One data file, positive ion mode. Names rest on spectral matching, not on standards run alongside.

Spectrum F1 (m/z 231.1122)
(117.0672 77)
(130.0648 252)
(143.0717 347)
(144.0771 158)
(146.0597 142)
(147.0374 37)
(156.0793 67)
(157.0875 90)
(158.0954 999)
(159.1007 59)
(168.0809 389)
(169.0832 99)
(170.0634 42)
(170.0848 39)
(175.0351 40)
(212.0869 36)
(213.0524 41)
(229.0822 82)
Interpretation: Neutral formula C13H14N2O2 ([M+H]+); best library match Tetrahydroharman-3-carboxylic acid, SMILES CC1NC(C(=O)O)Cc2c1[nH]c1ccccc21. Class: Alkaloids and derivatives > Harmala alkaloids. tR 2.3 min.
Peak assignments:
168.0809: C12H10N+ (loss of CH5NO2)
158.0954: C11H12N+ (loss of C2H3NO2)
146.0597: C9H8NO+ (loss of C4H7NO)
143.0717: C10H9N+•
130.0648: C9H8N+ indolylmethyl (quinolinium)

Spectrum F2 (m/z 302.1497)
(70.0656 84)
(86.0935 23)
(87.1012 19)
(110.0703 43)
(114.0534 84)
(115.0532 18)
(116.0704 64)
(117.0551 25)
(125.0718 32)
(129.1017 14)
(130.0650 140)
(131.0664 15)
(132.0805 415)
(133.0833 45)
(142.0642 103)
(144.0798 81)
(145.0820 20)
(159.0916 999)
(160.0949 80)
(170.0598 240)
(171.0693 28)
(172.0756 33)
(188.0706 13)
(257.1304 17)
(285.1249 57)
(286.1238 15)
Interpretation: Tentative: trp-pro (C16H19N3O3, [M+H]+), NC(Cc1c[nH]c2ccccc12)C(=O)N1CCCC1C(=O)O, or a close isomer. (Organic acids and derivatives > Carboxylic acids and derivatives). tR 2.7 min.
Peak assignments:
170.0598: C11H8NO+
159.0916: C10H11N2+
144.0798: C10H10N+
132.0805: C9H10N+

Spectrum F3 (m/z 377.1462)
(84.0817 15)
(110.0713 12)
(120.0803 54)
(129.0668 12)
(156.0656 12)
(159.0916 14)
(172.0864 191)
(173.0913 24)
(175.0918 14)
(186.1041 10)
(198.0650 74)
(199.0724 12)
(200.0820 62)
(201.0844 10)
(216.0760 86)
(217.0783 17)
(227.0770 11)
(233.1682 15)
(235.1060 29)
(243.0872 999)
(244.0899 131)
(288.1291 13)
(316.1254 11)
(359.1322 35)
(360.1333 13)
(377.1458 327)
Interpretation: Formula C17H20N4O6, ion [M+H]+. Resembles Riboflavin (c12nc(=O)[nH]c(=O)c-1nc1cc(C)c(C)cc1n2CC(O)C(O)C(O)CO) but not peak for peak; possibly an isomer. Belongs to Organoheterocyclic compounds / Pteridines and derivatives. tR 2.7 min.
Peak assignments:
377.1458: C17H21N4O6+ (precursor)
243.0872: C12H11N4O2+
200.0820: C11H10N3O+
198.0650: C11H8N3O+
172.0864: C10H10N3+

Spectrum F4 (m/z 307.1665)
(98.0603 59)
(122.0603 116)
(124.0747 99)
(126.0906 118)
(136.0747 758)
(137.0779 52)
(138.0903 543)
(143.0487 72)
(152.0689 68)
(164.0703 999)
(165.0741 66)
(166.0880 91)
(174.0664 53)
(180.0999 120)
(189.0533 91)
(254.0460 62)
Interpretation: The ion is C16H23N2O4+. (p = 0.99). tR 3.4 min.
Peak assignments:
189.0533: C11H9O3+
164.0703: C9H10NO2+
143.0487: C10H7O+
138.0903: C8H12NO+
136.0747: C8H10NO+
126.0906: C7H12NO+
124.0747: C7H10NO+
122.0603: C7H8NO+
98.0603: C5H8NO+

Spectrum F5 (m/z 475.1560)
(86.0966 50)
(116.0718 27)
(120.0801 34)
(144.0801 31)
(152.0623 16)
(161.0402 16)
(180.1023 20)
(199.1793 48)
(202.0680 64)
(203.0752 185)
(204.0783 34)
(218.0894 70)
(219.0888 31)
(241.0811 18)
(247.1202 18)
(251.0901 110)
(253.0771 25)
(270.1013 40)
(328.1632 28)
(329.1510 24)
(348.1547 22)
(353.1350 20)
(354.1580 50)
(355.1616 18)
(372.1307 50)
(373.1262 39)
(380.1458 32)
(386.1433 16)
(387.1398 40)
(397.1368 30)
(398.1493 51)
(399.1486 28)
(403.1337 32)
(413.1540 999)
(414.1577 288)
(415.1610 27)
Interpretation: Unknown. tR 3.4 min.

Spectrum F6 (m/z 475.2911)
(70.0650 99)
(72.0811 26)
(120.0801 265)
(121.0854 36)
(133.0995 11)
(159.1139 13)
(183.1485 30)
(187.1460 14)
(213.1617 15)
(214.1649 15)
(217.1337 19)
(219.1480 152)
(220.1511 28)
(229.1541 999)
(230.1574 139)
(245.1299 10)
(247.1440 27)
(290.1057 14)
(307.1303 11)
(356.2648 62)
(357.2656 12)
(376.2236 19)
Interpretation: Likely formula C25H38N4O5 ([M+H]+, ion C25H39N4O5+). (p = 0.99). tR 3.6 min.
Structure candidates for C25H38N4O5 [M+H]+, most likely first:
CCC(C)C(NC(=O)C1CCCN1C(=O)C(Cc1ccccc1)NC(=O)C(N)C(C)C)C(=O)O (in silico), p=12%
CC(C)CC(NC(=O)C1CCCN1C(=O)C(Cc1ccccc1)NC(=O)C(N)C(C)C)C(=O)O (in silico), p=5%
something else, p=83%
Peak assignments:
229.1541: C11H21N2O3+
219.1480: C13H19N2O+
120.0801: C8H10N+
70.0650: C4H8N+

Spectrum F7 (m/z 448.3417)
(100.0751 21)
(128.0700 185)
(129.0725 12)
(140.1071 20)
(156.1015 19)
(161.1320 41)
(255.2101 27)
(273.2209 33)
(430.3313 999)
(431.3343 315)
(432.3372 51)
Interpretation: The ion is C27H46NO4+. Likely class: Steroids and steroid derivatives. (p = 1.00). tR 4.2 min.
Peak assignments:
430.3313: C27H44NO3+ (loss of H2O)
161.1320: C12H17+
128.0700: C6H10NO2+

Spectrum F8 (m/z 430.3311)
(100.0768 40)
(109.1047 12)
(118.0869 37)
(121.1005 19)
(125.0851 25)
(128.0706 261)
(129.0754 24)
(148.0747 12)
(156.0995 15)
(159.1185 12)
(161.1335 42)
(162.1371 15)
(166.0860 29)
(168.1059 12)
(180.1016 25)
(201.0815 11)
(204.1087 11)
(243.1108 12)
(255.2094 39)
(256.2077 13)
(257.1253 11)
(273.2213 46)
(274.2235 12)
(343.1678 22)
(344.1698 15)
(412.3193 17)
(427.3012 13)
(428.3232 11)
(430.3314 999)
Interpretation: The ion is C27H44NO3+. (p = 0.98). tR 4.2 min.
Peak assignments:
430.3314: C27H44NO3+ (precursor)
412.3193: C27H42NO2+ (loss of H2O)
273.2213: C19H29O+
255.2094: C19H27+
180.1016: C10H14NO2+
166.0860: C9H12NO2+
148.0747: C9H10NO+
128.0706: C6H10NO2+
121.1005: C9H13+
118.0869: C5H12NO2+

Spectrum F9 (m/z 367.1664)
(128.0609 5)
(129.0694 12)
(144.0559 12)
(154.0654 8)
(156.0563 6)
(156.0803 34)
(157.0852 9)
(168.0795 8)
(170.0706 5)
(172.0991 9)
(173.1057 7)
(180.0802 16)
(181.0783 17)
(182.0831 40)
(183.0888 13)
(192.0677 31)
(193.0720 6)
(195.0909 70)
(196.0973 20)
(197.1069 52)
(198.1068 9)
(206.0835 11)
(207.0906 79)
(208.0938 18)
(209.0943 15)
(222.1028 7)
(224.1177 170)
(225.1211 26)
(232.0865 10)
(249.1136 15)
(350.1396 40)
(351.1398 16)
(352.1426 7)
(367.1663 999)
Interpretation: [M+H]+ of C22H18N6. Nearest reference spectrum Rilpivirine, Cc1cc(C=CC#N)cc(C)c1Nc1ccnc(Nc2ccc(C#N)cc2)n1; the fit is partial, so an isomer is as likely. tR 4.4 min.
Peak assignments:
367.1663: C22H19N6+ (precursor)
350.1396: C22H16N5+ (loss of NH3)
249.1136: C15H13N4+
232.0865: C15H10N3+
224.1177: C14H14N3+
222.1028: C14H12N3+
207.0906: C14H11N2+
197.1069: C13H13N2+
195.0909: C13H11N2+
192.0677: C13H8N2+•
182.0831: C12H10N2+•
180.0802: C13H10N+
170.0706: C10H8N3+
168.0795: C12H10N+
156.0803: C11H10N+
154.0654: C11H8N+
144.0559: C8H6N3+
129.0694: C10H9+

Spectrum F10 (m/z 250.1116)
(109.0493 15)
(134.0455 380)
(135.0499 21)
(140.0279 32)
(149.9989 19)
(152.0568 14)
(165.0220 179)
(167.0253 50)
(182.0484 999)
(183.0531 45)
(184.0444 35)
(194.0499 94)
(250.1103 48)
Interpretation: The ion is C11H16N5S+. (p = 0.99). tR 4.4 min.
Peak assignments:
250.1103: C11H16N5S+ (precursor)
182.0484: C6H8N5S+ (loss of C5H8)
165.0220: C6H5N4S+ (loss of C5H11N)
134.0455: C5H4N5+

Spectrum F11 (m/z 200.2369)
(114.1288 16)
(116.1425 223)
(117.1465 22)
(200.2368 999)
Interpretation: The ion is C13H30N+. Likely class: Organonitrogen compounds. (p = 1.00). tR 4.5 min.
Peak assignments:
200.2368: C13H30N+ (precursor)
116.1425: C7H18N+ (loss of C6H12)

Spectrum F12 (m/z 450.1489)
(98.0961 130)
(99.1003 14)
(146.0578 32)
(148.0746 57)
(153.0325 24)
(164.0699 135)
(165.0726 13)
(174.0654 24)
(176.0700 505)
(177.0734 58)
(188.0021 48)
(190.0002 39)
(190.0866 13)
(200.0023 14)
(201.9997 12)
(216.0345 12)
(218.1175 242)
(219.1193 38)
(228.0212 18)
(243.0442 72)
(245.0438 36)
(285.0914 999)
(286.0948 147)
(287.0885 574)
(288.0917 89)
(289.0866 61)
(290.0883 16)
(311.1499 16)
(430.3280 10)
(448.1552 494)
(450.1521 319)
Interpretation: Not annotated. tR 4.6 min.

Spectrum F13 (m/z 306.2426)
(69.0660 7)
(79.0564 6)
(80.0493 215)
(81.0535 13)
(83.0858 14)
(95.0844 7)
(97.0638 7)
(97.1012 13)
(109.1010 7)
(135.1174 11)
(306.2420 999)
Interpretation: The ion is C19H32NO2+. (p = 1.00). tR 4.6 min.
Peak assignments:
306.2420: C19H32NO2+ (precursor)
97.1012: C7H13+
83.0858: C6H11+
80.0493: C5H6N+

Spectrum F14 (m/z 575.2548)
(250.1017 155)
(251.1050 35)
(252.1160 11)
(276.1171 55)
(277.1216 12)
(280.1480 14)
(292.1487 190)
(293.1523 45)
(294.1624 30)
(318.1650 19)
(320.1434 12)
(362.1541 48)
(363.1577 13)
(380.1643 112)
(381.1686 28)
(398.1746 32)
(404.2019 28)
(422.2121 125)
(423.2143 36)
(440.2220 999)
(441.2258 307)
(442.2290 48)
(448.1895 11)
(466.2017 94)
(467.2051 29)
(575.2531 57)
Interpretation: [M+H]+ of para-Hydroxyatorvastatin (C33H35FN2O6); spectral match. CC(C)c1c(C(=O)Nc2ccc(O)cc2)c(-c2ccccc2)c(-c2ccc(F)cc2)n1CCC(O)CC(O)CC(=O)O Could also be ortho-Hydroxyatorvastatin (CC(C)c1c(C(=O)Nc2ccccc2O)c(-c2ccccc2)c(-c2ccc(F)cc2)n1CCC(O)CC(O)CC(=O)O). tR 4.9 min.
Peak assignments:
575.2531: C33H36FN2O6+ (precursor)
422.2121: C26H29FNO3+
404.2019: C26H27FNO2+
292.1487: C20H19FN+
280.1480: C19H19FN+
276.1171: C19H15FN+
250.1017: C17H13FN+

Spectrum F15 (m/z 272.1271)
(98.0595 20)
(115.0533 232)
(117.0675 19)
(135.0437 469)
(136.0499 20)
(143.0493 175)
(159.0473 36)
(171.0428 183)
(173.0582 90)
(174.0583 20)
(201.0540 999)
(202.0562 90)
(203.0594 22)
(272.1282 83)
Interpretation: Neutral formula C16H17NO3 ([M+H]+); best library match Piperyline, SMILES O=C(C=CC=Cc1ccc2c(c1)OCO2)N1CCCC1. Compound class: Benzodioxoles. tR 5.0 min.
Peak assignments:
272.1282: C16H18NO3+ (precursor)
201.0540: C12H9O3+ (loss of C4H9N)
173.0582: C11H9O2+ (loss of C5H9NO)
171.0428: C11H7O2+
143.0493: C10H7O+
135.0437: C8H7O2+
115.0533: C9H7+
98.0595: C5H8NO+

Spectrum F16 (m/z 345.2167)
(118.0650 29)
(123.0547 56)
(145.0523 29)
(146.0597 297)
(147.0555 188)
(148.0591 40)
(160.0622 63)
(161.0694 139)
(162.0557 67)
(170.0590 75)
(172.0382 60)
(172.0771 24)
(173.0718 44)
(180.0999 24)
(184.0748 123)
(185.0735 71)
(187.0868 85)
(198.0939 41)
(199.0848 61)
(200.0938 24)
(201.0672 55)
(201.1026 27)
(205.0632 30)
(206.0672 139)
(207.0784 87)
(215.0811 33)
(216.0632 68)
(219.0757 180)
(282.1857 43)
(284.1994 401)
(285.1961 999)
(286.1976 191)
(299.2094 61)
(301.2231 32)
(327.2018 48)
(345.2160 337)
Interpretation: Likely formula C20H28N2O3 ([M+H]+, ion C20H29N2O3+). (p = 0.85). tR 5.3 min.
Peak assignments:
345.2160: C20H29N2O3+ (precursor)
285.1961: C18H25N2O+ (loss of C2H4O2)
284.1994: C19H26NO+ (loss of CH3NO2)
219.0757: C11H11N2O3+
206.0672: C10H10N2O3+•
187.0868: C11H11N2O+
184.0748: C12H10NO+
172.0382: C10H6NO2+
170.0590: C11H8NO+
147.0555: C8H7N2O+
146.0597: C9H8NO+
123.0547: C6H7N2O+

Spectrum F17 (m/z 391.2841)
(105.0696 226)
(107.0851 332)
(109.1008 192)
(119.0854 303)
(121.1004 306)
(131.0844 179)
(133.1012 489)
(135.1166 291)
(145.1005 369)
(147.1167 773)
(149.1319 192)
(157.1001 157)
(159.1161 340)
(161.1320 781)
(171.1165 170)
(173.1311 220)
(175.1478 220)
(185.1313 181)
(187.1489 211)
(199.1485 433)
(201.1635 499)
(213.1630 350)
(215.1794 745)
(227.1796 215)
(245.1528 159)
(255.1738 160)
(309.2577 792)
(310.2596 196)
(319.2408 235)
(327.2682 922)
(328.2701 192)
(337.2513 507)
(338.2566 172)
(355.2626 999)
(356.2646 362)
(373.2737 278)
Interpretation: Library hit: 12-Ketolithocholic acid; C24H38O4; [M+H]+; CC(CCC(=O)O)C1CCC2C3CCC4CC(O)CCC4(C)C3CC(=O)C12C. tR 5.4 min.
Peak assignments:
373.2737: C24H37O3+ (loss of H2O)
355.2626: C24H35O2+ (loss of 2 H2O)
337.2513: C24H33O+ (loss of 3 H2O)
327.2682: C23H35O+ (loss of CH2O2 + H2O)
319.2408: C24H31+ (loss of H8O4)
309.2577: C23H33+ (loss of CH6O4)
245.1528: C16H21O2+
227.1796: C17H23+
215.1794: C16H23+
213.1630: C16H21+
201.1635: C15H21+
185.1313: C14H17+
175.1478: C13H19+
173.1311: C13H17+
171.1165: C13H15+
161.1320: C12H17+
159.1161: C12H15+
157.1001: C12H13+
149.1319: C11H17+
147.1167: C11H15+
145.1005: C11H13+
135.1166: C10H15+
133.1012: C10H13+
131.0844: C10H11+
121.1004: C9H13+
119.0854: C9H11+
109.1008: C8H13+
107.0851: C8H11+
105.0696: C8H9+

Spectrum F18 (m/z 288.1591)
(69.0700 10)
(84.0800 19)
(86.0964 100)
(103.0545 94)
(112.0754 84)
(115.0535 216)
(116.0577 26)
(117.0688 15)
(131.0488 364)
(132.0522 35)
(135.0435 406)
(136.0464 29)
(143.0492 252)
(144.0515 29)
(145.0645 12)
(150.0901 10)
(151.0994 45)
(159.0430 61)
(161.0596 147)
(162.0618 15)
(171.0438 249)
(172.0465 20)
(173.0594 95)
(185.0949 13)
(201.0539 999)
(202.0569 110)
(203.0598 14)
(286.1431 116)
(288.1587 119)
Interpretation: Likely formula C17H21NO3 ([M+H]+, ion C17H22NO3+). (p = 0.98). tR 5.4 min.
Structure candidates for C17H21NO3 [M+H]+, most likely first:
5-(1,3-benzodioxol-5-yl)-1-piperidin-1-ylpent-4-en-1-one, O=C(CCC=Cc1ccc2c(c1)OCO2)N1CCCCC1 (in silico), p=15%
something else, p=85%
Peak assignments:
288.1587: C17H22NO3+ (precursor)
201.0539: C12H9O3+ (loss of C5H13N)
173.0594: C11H9O2+
171.0438: C11H7O2+
161.0596: C10H9O2+
159.0430: C10H7O2+
143.0492: C10H7O+
135.0435: C8H7O2+
131.0488: C9H7O+
115.0535: C9H7+
112.0754: C6H10NO+
103.0545: C8H7+
86.0964: C5H12N+

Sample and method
Organism: Homo sapiens
MS platform: maXis
Study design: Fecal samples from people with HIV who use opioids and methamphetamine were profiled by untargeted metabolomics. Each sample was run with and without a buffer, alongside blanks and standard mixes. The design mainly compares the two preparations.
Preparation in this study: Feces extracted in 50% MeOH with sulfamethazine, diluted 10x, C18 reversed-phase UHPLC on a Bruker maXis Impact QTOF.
Treatment: no buffer
Material: feces
Extract: 50% methanol
Clinical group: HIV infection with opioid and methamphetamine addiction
Method: C18 RP-UHPLC, Bruker maXis Impact
Study: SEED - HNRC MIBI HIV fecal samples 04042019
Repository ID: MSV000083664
